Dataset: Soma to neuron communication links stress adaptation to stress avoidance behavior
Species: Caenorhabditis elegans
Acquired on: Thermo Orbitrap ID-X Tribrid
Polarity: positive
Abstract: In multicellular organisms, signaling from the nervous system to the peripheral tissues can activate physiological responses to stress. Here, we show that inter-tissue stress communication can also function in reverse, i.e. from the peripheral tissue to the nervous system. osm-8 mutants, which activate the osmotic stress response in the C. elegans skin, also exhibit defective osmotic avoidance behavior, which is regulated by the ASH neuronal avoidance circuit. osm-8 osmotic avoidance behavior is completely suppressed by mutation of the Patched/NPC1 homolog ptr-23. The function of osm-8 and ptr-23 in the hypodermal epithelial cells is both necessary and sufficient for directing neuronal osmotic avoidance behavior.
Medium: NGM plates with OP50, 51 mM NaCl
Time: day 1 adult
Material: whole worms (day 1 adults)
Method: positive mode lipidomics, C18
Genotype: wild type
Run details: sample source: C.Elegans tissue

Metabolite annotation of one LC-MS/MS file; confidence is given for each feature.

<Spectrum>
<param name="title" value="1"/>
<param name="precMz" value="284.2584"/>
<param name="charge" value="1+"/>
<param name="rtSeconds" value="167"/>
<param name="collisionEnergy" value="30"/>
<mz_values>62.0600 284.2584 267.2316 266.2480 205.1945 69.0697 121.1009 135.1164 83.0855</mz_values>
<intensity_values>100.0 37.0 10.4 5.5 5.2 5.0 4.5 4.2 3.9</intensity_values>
<assignment>"C2H8NO+" "C17H34NO2+ precursor" "C17H31O2+" "C17H32NO+" "C15H25+" "C5H9+" "C9H13+" "C10H15+" ""</assignment>
</Spectrum>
N-acylethanolamine; NAE 15:1; C17H33NO2; [M+H]+.

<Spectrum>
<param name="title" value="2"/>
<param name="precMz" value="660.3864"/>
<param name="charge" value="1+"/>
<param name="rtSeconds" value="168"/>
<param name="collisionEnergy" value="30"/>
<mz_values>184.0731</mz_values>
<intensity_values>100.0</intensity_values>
<assignment>"C5H15NO4P+"</assignment>
</Spectrum>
The ion is C33H59NO10P+. Confidence 0.97.

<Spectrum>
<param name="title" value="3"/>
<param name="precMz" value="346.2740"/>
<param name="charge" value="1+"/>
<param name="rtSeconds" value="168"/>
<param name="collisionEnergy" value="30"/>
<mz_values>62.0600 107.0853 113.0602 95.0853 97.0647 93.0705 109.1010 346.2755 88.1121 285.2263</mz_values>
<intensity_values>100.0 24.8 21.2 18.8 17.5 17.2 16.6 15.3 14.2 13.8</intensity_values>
<assignment>"C2H8NO+" "C8H11+" "C6H9O2+" "C7H11+" "C6H9O+" "C7H9+" "C8H13+" "C22H36NO2+ precursor" "C5H14N+" ""</assignment>
</Spectrum>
NAE 20:5, C22H35NO2, [M+H]+; N-acylethanolamine by its class-specific fragments.

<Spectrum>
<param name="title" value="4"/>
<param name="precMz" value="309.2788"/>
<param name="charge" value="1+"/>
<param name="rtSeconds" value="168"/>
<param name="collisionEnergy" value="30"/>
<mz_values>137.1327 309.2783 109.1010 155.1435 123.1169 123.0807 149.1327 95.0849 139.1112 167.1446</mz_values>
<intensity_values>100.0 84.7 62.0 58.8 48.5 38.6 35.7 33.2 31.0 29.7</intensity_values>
<assignment>"C10H17+" "C20H37O2+ precursor" "C8H13+" "C10H19O+" "C9H15+" "C8H11O+" "C11H17+" "C7H11+" "C9H15O+" ""</assignment>
</Spectrum>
The ion is C20H37O2+. Confidence 1.00.

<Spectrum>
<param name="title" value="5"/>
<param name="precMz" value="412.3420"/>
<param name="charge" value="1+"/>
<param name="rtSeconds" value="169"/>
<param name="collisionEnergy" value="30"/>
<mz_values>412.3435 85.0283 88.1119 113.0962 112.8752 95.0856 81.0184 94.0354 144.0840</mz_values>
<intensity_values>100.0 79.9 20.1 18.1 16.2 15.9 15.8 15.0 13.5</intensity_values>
<assignment>"C24H46NO4+ precursor" "C4H5O2+" "C5H14N+" "C7H13O+" "" "C7H11+" "CH5O4+" "" ""</assignment>
</Spectrum>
Tentative composition C24H46NO4+. Confidence 0.82.

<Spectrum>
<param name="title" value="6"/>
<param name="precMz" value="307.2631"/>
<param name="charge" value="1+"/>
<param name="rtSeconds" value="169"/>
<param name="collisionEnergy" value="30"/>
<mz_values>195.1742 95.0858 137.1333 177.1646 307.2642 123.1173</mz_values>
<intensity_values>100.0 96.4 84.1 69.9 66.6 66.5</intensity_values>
<assignment>"C13H23O+" "C7H11+" "" "" "C20H35O2+ precursor" "C9H15+"</assignment>
</Spectrum>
The ion is C20H35O2+. Confidence 1.00.

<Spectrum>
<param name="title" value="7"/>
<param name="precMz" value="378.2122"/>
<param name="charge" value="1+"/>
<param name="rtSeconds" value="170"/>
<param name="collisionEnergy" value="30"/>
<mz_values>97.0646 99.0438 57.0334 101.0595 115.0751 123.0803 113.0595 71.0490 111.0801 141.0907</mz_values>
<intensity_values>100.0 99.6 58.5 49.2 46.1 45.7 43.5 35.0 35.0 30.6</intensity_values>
<assignment>"C6H9O+" "C5H7O2+" "C3H5O+" "C5H9O2+" "C6H11O2+" "C8H11O+" "C6H9O2+" "C4H7O+" "C7H11O+" "C8H13O2+"</assignment>
</Spectrum>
Tentative composition C17H32NO8+. Confidence 0.59.

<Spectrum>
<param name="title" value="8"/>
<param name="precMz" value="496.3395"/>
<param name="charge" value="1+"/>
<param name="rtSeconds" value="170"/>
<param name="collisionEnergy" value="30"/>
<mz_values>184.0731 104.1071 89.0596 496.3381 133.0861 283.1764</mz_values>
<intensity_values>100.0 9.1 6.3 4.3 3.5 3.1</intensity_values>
<assignment>"C5H15NO4P+" "C5H14NO+" "" "C24H51NO7P+ precursor" "" ""</assignment>
</Spectrum>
Fragments are those of a lysophosphatidylcholine. Mass fits LPC 16:0, C24H50NO7P, as [M+H]+.

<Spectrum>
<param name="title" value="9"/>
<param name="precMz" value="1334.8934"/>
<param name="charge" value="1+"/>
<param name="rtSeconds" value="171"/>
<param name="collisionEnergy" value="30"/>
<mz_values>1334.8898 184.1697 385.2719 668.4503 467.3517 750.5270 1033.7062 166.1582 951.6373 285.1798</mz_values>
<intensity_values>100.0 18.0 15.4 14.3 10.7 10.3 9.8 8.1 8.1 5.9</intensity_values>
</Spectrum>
Unknown.

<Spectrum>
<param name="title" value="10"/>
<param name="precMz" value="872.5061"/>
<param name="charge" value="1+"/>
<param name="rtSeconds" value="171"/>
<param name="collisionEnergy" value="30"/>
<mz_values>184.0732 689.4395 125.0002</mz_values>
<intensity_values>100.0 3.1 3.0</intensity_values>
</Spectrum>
No confident match or formula.

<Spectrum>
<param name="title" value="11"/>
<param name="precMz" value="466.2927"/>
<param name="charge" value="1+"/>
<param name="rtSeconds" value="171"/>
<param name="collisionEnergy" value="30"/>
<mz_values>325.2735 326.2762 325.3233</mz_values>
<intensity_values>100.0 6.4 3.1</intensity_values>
<assignment>"C20H37O3+" "" ""</assignment>
</Spectrum>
Fragments are those of a lysophosphatidylethanolamine. Mass fits LPE 17:1, C22H44NO7P, as [M+H]+.

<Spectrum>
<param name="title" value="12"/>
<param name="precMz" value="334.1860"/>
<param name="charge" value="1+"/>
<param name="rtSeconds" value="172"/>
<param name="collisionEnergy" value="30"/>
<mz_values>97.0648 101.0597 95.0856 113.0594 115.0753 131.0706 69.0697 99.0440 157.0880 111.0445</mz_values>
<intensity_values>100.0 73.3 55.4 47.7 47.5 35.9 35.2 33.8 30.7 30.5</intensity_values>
<assignment>"C6H9O+" "C5H9O2+" "C7H11+" "C6H9O2+" "C6H11O2+" "C6H11O3+" "C5H9+" "C5H7O2+" "C11H11N+•" "C6H7O2+"</assignment>
</Spectrum>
The ion is C15H28NO7+. Confidence 0.97.

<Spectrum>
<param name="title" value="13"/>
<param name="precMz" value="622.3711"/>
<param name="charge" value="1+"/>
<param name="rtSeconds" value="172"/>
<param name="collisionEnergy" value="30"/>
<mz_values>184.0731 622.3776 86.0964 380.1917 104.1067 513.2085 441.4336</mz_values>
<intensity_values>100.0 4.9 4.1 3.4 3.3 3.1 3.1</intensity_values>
<assignment>"C5H15NO4P+" "C30H57NO10P+ precursor" "C5H12N+" "" "" "" ""</assignment>
</Spectrum>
The ion is C30H57NO10P+. Confidence 0.97.

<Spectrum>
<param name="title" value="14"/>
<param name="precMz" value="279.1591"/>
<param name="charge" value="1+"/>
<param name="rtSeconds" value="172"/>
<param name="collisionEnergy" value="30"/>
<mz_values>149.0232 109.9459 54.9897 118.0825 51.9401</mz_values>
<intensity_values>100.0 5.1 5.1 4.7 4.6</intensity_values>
<assignment>"C8H5O3+" "" "" "" ""</assignment>
</Spectrum>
The ion is C16H23O4+. Confidence 0.99.
Chance of each structure for C16H22O4 [M+H]+: Dibutyl phthalate, CCCCOC(=O)c1ccccc1C(=O)OCCCC: 26%; Octyl hydrogen phthalate, CCCCCCCCOC(=O)c1ccccc1C(=O)O: 5%; Diisobutyl phthalate, CC(C)COC(=O)c1ccccc1C(=O)OCC(C)C: 5%; none of these: 64%

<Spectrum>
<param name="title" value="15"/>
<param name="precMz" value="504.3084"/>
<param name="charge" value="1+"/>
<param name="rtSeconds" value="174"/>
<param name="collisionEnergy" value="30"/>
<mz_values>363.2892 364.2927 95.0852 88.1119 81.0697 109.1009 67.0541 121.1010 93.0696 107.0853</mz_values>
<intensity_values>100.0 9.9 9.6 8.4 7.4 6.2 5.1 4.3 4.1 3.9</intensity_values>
<assignment>"C23H39O3+" "" "C7H11+" "C5H14N+" "C6H9+" "C8H13+" "C5H7+" "C9H13+" "C7H9+" ""</assignment>
</Spectrum>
lysophosphatidylethanolamine; LPE 20:3; C25H46NO7P; [M+H]+.

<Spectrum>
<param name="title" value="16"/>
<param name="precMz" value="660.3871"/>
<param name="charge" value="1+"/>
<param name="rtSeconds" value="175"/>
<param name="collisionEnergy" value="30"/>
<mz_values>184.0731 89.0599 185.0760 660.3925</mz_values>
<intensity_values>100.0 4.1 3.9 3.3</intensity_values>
<assignment>"C5H15NO4P+" "C4H9O2+" "" "C33H59NO10P+ precursor"</assignment>
</Spectrum>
The ion is C33H59NO10P+. Confidence 0.97.

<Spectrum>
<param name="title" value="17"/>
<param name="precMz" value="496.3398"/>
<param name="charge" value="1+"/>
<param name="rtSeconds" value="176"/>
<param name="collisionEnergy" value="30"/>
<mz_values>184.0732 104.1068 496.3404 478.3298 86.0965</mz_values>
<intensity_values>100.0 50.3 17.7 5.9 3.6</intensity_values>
<assignment>"C5H15NO4P+" "C5H14NO+" "C24H51NO7P+ precursor" "" ""</assignment>
</Spectrum>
Level 3: LPC 16:0 | C24H50NO7P | [M+H]+.

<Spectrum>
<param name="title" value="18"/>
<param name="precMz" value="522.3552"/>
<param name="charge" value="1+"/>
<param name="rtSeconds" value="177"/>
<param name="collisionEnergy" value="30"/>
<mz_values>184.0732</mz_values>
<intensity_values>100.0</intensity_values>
<assignment>"C5H15NO4P+"</assignment>
</Spectrum>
The ion is C26H53NO7P+. Likely class: Glycerophospholipids. Confidence 1.00.

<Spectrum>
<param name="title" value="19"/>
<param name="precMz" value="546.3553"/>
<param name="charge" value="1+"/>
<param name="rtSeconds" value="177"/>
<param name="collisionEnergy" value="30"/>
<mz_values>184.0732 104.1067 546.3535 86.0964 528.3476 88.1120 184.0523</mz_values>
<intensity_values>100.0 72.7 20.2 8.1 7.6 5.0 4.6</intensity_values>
<assignment>"C5H15NO4P+" "C5H14NO+" "C28H53NO7P+ precursor" "C5H12N+" "" "C5H14N+" ""</assignment>
</Spectrum>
Level 3: LPC 20:3 | C28H52NO7P | [M+H]+.

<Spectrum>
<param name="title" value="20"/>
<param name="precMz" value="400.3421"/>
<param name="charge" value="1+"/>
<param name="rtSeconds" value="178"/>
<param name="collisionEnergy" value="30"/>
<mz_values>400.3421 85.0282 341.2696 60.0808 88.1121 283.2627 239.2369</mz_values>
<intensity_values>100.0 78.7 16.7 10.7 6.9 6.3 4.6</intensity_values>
<assignment>"C23H46NO4+ precursor" "C4H5O2+" "" "C3H10N+" "C5H14N+" "C18H35O2+" "C16H31O+"</assignment>
</Spectrum>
CAR 16:0, C23H45NO4, [M+H]+; acylcarnitine by its class-specific fragments. The spectrum gives chain length, not branching or attachment site.

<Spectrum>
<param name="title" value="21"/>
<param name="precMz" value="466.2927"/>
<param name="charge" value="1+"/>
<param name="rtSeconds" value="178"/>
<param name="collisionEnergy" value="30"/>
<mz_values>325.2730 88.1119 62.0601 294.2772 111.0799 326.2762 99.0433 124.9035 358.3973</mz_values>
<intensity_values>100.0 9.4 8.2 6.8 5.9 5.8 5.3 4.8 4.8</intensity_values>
<assignment>"C20H37O3+" "C5H14N+" "C2H8NO+" "" "C7H11O+" "" "C5H7O2+" "" ""</assignment>
</Spectrum>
[M+H]+ of LPE 17:1, C22H44NO7P (rule-based lipid annotation). Double-bond position and branching are not determined.

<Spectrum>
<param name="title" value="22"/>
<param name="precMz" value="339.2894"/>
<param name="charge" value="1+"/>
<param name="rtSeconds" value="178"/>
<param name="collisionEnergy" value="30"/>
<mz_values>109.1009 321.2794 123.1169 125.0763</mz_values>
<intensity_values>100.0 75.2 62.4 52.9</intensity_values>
<assignment>"C8H13+" "" "C9H15+" ""</assignment>
</Spectrum>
The ion is C21H39O3+. Confidence 0.99.
Chance of each structure: COC(=O)CC(C)CCC1C(C)(O)CCC2C(C)(C)CCCC21C as [M+H]+: 9%; COC(=O)CC(C)CCC1(C)C(C)CCC2(C)C1CCCC2(C)O as [M+H]+: 4%; 4,6,10-triethyl-3,6-dihydroxy-8-methyltetradec-7-enoic acid, CCCCC(CC)CC(C)=CC(O)(CC)CC(CC)C(O)CC(=O)O as [M+H-H2O]+: 4%; none of these: 83%

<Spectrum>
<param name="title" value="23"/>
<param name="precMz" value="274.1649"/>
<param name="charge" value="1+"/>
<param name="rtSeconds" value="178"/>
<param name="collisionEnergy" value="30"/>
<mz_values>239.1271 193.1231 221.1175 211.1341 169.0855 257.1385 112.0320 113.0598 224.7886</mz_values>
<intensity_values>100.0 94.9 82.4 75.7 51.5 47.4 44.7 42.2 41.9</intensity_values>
<assignment>"C13H19O4+" "" "C13H17O3+" "" "C9H13O3+" "C13H21O5+" "" "C6H9O2+" ""</assignment>
</Spectrum>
C13H24NO5+; most likely C13H20O5 as [M+NH4]+. No structure assigned. Confidence 0.97.

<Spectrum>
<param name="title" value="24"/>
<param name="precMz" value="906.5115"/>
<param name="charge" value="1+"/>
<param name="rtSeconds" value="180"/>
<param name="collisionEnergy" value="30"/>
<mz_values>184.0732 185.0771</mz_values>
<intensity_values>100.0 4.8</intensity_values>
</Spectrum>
No confident match or formula.

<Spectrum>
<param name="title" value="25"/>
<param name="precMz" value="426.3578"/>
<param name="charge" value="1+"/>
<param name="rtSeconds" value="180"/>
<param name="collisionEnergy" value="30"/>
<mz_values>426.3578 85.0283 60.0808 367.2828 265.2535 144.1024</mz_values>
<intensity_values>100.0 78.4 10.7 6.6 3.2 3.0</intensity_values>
<assignment>"C25H48NO4+ precursor" "C4H5O2+" "C3H10N+" "C22H39O4+" "" ""</assignment>
</Spectrum>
The ion is C25H48NO4+. Confidence 1.00.

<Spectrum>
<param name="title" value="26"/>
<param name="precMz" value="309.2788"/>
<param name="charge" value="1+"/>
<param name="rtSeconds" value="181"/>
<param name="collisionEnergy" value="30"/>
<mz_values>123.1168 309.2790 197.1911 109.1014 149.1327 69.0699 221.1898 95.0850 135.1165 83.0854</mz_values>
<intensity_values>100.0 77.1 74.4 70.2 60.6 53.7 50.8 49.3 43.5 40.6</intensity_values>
<assignment>"C9H15+" "C20H37O2+ precursor" "" "C8H13+" "C11H17+" "C5H9+" "C15H25O+" "C7H11+" "C10H15+" "C6H11+"</assignment>
</Spectrum>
The ion is C20H37O2+. Confidence 1.00.

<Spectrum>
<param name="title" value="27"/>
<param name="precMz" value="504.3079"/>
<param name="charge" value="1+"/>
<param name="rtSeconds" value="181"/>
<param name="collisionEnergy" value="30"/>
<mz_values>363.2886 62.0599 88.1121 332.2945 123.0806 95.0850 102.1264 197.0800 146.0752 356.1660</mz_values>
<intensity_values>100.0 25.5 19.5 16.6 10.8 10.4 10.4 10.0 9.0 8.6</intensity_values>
<assignment>"C23H39O3+" "C2H8NO+" "C5H14N+" "C22H38NO+" "C8H11O+" "C7H11+" "" "C10H13O4+" "" ""</assignment>
</Spectrum>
Lipid: LPE 20:3 (C25H46NO7P, [M+H]+).

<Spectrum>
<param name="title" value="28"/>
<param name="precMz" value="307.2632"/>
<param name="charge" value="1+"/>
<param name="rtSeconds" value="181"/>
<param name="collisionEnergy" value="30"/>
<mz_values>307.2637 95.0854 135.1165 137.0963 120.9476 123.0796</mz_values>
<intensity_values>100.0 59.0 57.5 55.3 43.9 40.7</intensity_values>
<assignment>"C20H35O2+ precursor" "C7H11+" "C10H15+" "C9H13O+" "" "C8H11O+"</assignment>
</Spectrum>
The ion is C20H35O2+. Confidence 0.99.

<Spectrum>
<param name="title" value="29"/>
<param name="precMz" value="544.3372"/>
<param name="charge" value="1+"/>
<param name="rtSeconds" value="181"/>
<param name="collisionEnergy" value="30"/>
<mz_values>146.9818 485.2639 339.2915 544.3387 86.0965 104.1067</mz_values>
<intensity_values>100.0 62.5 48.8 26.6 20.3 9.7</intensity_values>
<assignment>"C2H5NaO4P+" "C23H43NaO7P+" "C24H37N+•" "C26H52NNaO7P+ precursor" "C5H12N+" "C5H14NO+"</assignment>
</Spectrum>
C26H52NNaO7P+; most likely C26H52NO7P as [M+Na]+. No structure assigned. Confidence 0.99.

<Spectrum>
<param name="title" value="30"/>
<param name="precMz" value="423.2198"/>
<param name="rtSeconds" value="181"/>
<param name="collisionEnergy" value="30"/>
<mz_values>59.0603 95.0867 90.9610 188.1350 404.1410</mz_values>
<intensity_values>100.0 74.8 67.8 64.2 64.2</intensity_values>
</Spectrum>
No confident match or formula.
